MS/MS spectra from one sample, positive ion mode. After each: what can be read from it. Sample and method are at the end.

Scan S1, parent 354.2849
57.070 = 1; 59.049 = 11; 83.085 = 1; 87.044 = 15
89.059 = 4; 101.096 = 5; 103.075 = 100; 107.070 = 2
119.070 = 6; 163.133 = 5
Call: C17H40NO6+; most likely C17H36O6 as [M+NH4]+. No structure assigned. Class: Organooxygen compounds. Estimated probability 0.94. Retention time: 1013 s.
Assigned peaks: 59.049: C3H7O+; 87.044: C4H7O2+; 101.096: C6H13O+; 103.075: C5H11O2+; 119.070: C5H11O3+; 163.133: C8H19O3+ (C9H21NO3 lost)
Candidates for C17H36O6 [M+NH4]+, with the chance of each: CCCCOCCOCCOCOCCOCCOCCCC 42%; none of these 58%

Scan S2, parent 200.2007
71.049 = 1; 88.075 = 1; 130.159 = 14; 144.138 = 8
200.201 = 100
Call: C12H26NO+; most likely C12H25NO as [M+H]+. No structure assigned. Estimated probability 0.99. Retention time: 1015 s.
Assigned peaks: 88.075: C4H10NO+ (C8H16 lost); 130.159: C8H20N+ (C4H6O lost); 144.138: C8H18NO+ (C4H8 lost); 200.201: C12H26NO+ (precursor)
Candidates for C12H25NO [M+H]+, with the chance of each: N,N-dibutylbutanamide, CCCCN(CCCC)C(=O)CCC 28%; N,N-dibutyl-2-methylpropanamide, CCCCN(CCCC)C(=O)C(C)C 14%; none of these 58%

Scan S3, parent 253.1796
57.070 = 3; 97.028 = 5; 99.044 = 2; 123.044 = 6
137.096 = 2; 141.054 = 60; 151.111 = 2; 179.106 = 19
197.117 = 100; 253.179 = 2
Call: Composition C15H25O3+; not identified further. Estimated probability 1.00. Retention time: 1018 s.
Assigned peaks: 97.028: C5H5O2+ (C10H20O lost); 123.044: C7H7O2+ (C8H18O lost); 141.054: C7H9O3+ (C8H16 lost); 179.106: C11H15O2+ (C4H10O lost); 197.117: C11H17O3+ (C4H8 lost); 253.179: C15H25O3+ (precursor)

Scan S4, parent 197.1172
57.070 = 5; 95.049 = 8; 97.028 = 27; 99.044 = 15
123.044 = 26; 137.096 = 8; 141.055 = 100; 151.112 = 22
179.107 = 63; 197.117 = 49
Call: Composition C11H17O3+; not identified further. Estimated probability 1.00. Retention time: 1020 s.
Assigned peaks: 57.070: C4H9+ (C7H8O3 lost); 95.049: C6H7O+ (C5H10O2 lost); 97.028: C5H5O2+ (C6H12O lost); 99.044: C5H7O2+ (C6H10O lost); 123.044: C7H7O2+ (C4H10O lost); 137.096: C9H13O+ (C2H4O2 lost); 141.055: C7H9O3+ (C4H8 lost); 151.112: C10H15O+ (CH2O2 lost); 179.107: C11H15O2+ (H2O lost); 197.117: C11H17O3+ (precursor)

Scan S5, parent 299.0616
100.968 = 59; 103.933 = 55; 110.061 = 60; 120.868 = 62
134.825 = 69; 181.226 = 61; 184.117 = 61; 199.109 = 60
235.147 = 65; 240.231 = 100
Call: No annotation. Retention time: 1044 s.

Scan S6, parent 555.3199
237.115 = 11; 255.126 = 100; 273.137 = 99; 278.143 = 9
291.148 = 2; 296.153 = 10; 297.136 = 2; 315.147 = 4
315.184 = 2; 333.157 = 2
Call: No confident match or formula. Retention time: 1046 s.

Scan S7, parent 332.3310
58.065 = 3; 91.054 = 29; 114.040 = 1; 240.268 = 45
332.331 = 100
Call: [M]+ of C23H42N: Benzyl-dimethyl-tetradecylammonium, CCCCCCCCCCCCCC[N+](C)(C)Cc1ccccc1, or an isomer much like it. Class: Benzene and substituted derivatives. Estimated probability 0.97. Retention time: 1049 s.
Assigned peaks: 58.065: C3H8N+; 91.054: C7H7+; 240.268: C16H34N+ (C7H8 lost); 332.331: C23H42N+ (precursor)
Candidates for C23H42N [M]+, with the chance of each: Benzyl-dimethyl-tetradecylammonium, CCCCCCCCCCCCCC[N+](C)(C)Cc1ccccc1 97%; none of these 3%

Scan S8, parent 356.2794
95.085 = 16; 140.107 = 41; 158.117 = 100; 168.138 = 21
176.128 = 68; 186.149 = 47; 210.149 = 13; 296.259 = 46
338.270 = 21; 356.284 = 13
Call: Composition C20H38NO4+; not identified further. Estimated probability 1.00. Retention time: 1052 s.
Assigned peaks: 95.085: C7H11+; 140.107: C8H14NO+; 158.117: C8H16NO2+ (C12H22O2 lost); 168.138: C10H18NO+ (C10H20O3 lost); 176.128: C8H18NO3+ (C12H20O lost); 186.149: C10H20NO2+ (C10H18O2 lost); 210.149: C12H20NO2+ (C8H18O2 lost); 296.259: C18H34NO2+ (C2H4O2 lost)

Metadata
Source given for the study: environmental samples
Instrument: Q Exactive
Preparation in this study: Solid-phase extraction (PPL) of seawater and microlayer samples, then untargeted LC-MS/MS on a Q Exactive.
Extract: solid-phase extraction (PPL)
Material: sea surface microlayer
Setting: seaspray mesocosm
Study: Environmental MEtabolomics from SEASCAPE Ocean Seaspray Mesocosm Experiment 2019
